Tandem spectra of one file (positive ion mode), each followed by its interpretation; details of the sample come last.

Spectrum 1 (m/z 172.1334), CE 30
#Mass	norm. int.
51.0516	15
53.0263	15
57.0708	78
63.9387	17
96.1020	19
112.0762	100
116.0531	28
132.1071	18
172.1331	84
Composition C9H18NO2+; not identified further. Confidence 0.98. RT 4.5 min.
Fragment ions: 172.1331 = C9H18NO2+ precursor; 112.0762 = C6H10NO+ loss of C3H8O; 57.0708 = C4H9+ loss of C5H9NO2

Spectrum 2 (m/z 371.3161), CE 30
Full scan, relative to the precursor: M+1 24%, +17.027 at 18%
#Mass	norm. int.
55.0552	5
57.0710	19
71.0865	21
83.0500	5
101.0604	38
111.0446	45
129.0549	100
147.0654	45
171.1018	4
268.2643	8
[M+H]+ of Di(2-ethylhexyl) adipate (C22H42O4); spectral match. CCCCC(CC)COC(=O)CCCCC(=O)OCC(CC)CCCC. RT 4.5 min.
Fragment ions: 147.0654 = C6H11O4+; 129.0549 = C6H9O3+; 111.0446 = C6H7O2+; 101.0604 = C5H9O2+; 83.0500 = C5H7O+; 71.0865 = C5H11+; 57.0710 = C4H9+; 55.0552 = C4H7+

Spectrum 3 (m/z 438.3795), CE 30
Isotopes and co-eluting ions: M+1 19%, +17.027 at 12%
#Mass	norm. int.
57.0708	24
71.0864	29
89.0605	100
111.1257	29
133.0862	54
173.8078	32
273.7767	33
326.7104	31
Ion C23H52NO6+, likely [M+NH4]+ of C23H48O6; structure open. Likely class: Organooxygen compounds. Confidence 0.91. RT 4.5 min.
Fragment ions: 71.0864 = C5H11+; 57.0708 = C4H9+
Ranked candidates for C23H48O6 [M+NH4]+: 2-[2-[2-[2-(2-tridecoxyethoxy)ethoxy]ethoxy]ethoxy]ethanol, CCCCCCCCCCCCCOCCOCCOCCOCCOCCO (0.28); other (0.72)

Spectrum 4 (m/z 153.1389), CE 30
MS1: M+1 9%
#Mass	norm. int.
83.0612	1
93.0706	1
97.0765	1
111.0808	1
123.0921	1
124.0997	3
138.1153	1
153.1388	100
Composition C9H17N2+; not identified further. Confidence 0.97. RT 4.5 min.
Fragment ions: 153.1388 = C9H17N2+ precursor; 123.0921 = C7H11N2+ loss of C2H6; 97.0765 = C5H9N2+ loss of C4H8; 93.0706 = C7H9+ loss of C2H8N2; 83.0612 = C4H7N2+ loss of C5H10

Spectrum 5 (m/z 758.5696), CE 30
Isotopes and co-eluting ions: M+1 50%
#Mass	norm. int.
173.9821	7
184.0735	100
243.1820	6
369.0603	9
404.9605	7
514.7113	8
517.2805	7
Lipid: PC 34:2 (C42H80NO8P, [M+H]+). Only the total of carbons and double bonds is known. RT 4.5 min.
Fragment ions: 184.0735 = C5H15NO4P+

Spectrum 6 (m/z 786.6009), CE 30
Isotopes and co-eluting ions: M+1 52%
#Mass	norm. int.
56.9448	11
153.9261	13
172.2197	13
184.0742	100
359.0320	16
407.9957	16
phosphatidylcholine; PC 36:2; C44H84NO8P; [M+H]+. RT 4.6 min.
Fragment ions: 184.0742 = C5H15NO4P+

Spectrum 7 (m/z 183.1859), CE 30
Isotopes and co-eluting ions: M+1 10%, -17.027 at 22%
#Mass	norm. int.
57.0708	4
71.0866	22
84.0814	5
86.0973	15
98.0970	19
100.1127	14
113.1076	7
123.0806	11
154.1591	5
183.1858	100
Composition C11H23N2+; not identified further. Confidence 0.95. RT 4.6 min.
Fragment ions: 183.1858 = C11H23N2+ precursor; 154.1591 = C10H20N+ loss of CH3N; 113.1076 = C6H13N2+ loss of C5H10; 100.1127 = C6H14N+ loss of C5H9N; 98.0970 = C6H12N+ loss of C5H11N; 86.0973 = C5H12N+ loss of C6H11N; 84.0814 = C5H10N+ loss of C6H13N; 71.0866 = C5H11+ loss of C6H12N2; 57.0708 = C4H9+ loss of C7H14N2
Ranked candidates for C11H22N2 [M+H]+: N,N'-dipentylmethanediimine, CCCCCN=C=NCCCCC (0.10); other (0.90)

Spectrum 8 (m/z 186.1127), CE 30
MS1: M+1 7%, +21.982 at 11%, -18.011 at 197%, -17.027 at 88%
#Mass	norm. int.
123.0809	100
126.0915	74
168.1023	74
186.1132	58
Composition C9H16NO3+; not identified further. Confidence 0.98. RT 4.6 min.
Fragment ions: 186.1132 = C9H16NO3+ precursor; 168.1023 = C9H14NO2+ loss of H2O; 126.0915 = C7H12NO+ loss of C2H4O2; 123.0809 = C8H11O+ loss of CH5NO2

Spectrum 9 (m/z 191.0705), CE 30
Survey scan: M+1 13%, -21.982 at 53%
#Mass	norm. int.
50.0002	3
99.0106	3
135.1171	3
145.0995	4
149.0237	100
Composition C11H11O3+; not identified further. Confidence 0.96. RT 4.6 min.
Fragment ions: 149.0237 = C8H5O3+ loss of C3H6
Ranked candidates for C11H12O4 [M+H-H2O]+: 2-propoxycarbonylbenzoic acid, CCCOC(=O)c1ccccc1C(=O)O (0.23); other (0.77)

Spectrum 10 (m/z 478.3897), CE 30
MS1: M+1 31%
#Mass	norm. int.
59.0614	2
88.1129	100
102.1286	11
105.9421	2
Composition C29H52NO4+; not identified further. Confidence 0.97. RT 4.6 min.
Fragment ions: 102.1286 = C6H16N+; 88.1129 = C5H14N+

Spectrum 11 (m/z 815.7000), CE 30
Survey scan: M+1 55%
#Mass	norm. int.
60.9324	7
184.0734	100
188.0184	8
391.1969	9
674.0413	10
SM 42:1;O2, C47H95N2O6P, [M+H]+; sphingomyelin by its class-specific fragments. RT 4.6 min.
Fragment ions: 184.0734 = C5H15NO4P+

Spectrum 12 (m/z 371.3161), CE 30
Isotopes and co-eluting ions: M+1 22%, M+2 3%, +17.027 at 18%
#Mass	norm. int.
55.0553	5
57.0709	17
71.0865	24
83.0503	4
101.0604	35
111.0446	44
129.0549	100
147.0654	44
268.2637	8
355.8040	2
[M+H]+ of Di(2-ethylhexyl) adipate (C22H42O4); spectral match. CCCCC(CC)COC(=O)CCCCC(=O)OCC(CC)CCCC. RT 4.7 min.
Fragment ions: 147.0654 = C6H11O4+; 129.0549 = C6H9O3+; 111.0446 = C6H7O2+; 101.0604 = C5H9O2+; 83.0503 = C5H7O+; 71.0865 = C5H11+; 57.0709 = C4H9+; 55.0553 = C4H7+

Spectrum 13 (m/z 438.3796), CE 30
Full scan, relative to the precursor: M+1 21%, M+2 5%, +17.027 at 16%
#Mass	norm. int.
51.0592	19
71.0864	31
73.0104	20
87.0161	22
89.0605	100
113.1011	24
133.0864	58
Ion C23H52NO6+, likely [M+NH4]+ of C23H48O6; structure open. Likely class: Organooxygen compounds. Confidence 0.91. RT 4.7 min.
Fragment ions: 71.0864 = C5H11+
Ranked candidates for C23H48O6 [M+NH4]+: 2-[2-[2-[2-(2-tridecoxyethoxy)ethoxy]ethoxy]ethoxy]ethanol, CCCCCCCCCCCCCOCCOCCOCCOCCOCCO (0.28); other (0.72)

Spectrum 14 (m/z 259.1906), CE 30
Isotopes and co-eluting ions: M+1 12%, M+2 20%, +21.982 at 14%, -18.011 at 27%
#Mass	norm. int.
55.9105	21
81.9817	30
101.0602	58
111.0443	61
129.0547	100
[M+H]+ of C14H26O4: dibutyladipate, CCCCOC(=O)CCCCC(=O)OCCCC, or an isomer much like it. Confidence 0.90. RT 4.7 min.
Fragment ions: 129.0547 = C6H9O3+ loss of C8H18O; 111.0443 = C6H7O2+ loss of C8H20O2; 101.0602 = C5H9O2+ loss of C9H18O2
Ranked candidates for C14H26O4 [M+H]+: dibutyladipate, CCCCOC(=O)CCCCC(=O)OCCCC (0.48); Diisobutyl adipate, CC(C)COC(=O)CCCCC(=O)OCC(C)C (0.17); 1-O-butyl 6-O-(2-methylpropyl) hexanedioate, CCCCOC(=O)CCCCC(=O)OCC(C)C (0.05); 6-octoxy-6-oxohexanoic acid, CCCCCCCCOC(=O)CCCCC(=O)O (0.04); other (0.26)

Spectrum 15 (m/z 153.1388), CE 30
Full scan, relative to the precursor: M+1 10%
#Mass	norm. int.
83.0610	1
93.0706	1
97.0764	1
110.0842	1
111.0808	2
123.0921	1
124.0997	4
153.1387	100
Composition C9H17N2+; not identified further. Confidence 0.97. RT 4.7 min.
Fragment ions: 153.1387 = C9H17N2+ precursor; 123.0921 = C7H11N2+ loss of C2H6; 97.0764 = C5H9N2+ loss of C4H8; 93.0706 = C7H9+ loss of C2H8N2; 83.0610 = C4H7N2+ loss of C5H10

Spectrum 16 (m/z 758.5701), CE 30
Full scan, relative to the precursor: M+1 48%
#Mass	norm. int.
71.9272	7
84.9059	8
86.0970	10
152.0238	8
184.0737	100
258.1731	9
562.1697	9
phosphatidylcholine; PC 34:2; C42H80NO8P; [M+H]+. RT 4.7 min.
Fragment ions: 184.0737 = C5H15NO4P+; 86.0970 = C5H12N+

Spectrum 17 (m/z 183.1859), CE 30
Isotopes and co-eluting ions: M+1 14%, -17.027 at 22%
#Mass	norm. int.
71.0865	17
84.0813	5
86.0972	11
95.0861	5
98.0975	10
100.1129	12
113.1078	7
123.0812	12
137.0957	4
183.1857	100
Composition C11H23N2+; not identified further. Confidence 0.95. RT 4.7 min.
Fragment ions: 183.1857 = C11H23N2+ precursor; 113.1078 = C6H13N2+ loss of C5H10; 100.1129 = C6H14N+ loss of C5H9N; 98.0975 = C6H12N+ loss of C5H11N; 95.0861 = C7H11+ loss of C4H12N2; 86.0972 = C5H12N+ loss of C6H11N; 84.0813 = C5H10N+ loss of C6H13N; 71.0865 = C5H11+ loss of C6H12N2
Ranked candidates for C11H22N2 [M+H]+: N,N'-dipentylmethanediimine, CCCCCN=C=NCCCCC (0.10); other (0.90)

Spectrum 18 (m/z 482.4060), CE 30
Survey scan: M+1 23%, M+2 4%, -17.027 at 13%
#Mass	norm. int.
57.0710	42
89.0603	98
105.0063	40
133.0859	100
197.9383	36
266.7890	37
Composition C25H56NO7+; not identified further. Likely class: Organooxygen compounds. Confidence 0.97. RT 4.8 min.
Fragment ions: 57.0710 = C4H9+

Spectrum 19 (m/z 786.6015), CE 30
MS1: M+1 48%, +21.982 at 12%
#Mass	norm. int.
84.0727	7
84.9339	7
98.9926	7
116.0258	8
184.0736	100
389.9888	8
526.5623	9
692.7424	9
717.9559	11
Level 3: PC 36:2 | C44H84NO8P | [M+H]+. RT 4.8 min.
Fragment ions: 184.0736 = C5H15NO4P+

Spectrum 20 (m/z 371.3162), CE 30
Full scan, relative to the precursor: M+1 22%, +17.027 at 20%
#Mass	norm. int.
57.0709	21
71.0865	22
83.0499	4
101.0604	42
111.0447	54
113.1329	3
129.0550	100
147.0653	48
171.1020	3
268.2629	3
Di(2-ethylhexyl) adipate, C22H42O4, [M+H]+, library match (level 2). SMILES CCCCC(CC)COC(=O)CCCCC(=O)OCC(CC)CCCC. RT 4.8 min.
Fragment ions: 147.0653 = C6H11O4+; 129.0550 = C6H9O3+; 111.0447 = C6H7O2+; 101.0604 = C5H9O2+; 83.0499 = C5H7O+; 71.0865 = C5H11+; 57.0709 = C4H9+

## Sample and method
Source: Homo sapiens
Acquired on: Thermo Q Exactive Orbitrap
Method: reversed-phase C18, positive mode
Material: whole blood
Clinical group: healthy control
Extract: methanol
Sample metadata: disease state: Healthy control; sample source: Whole blood
Study: Untargeted lipidomics characterization of blood samples from patients with maple syrup urine disease (MSUD) in comparison to healthy controls
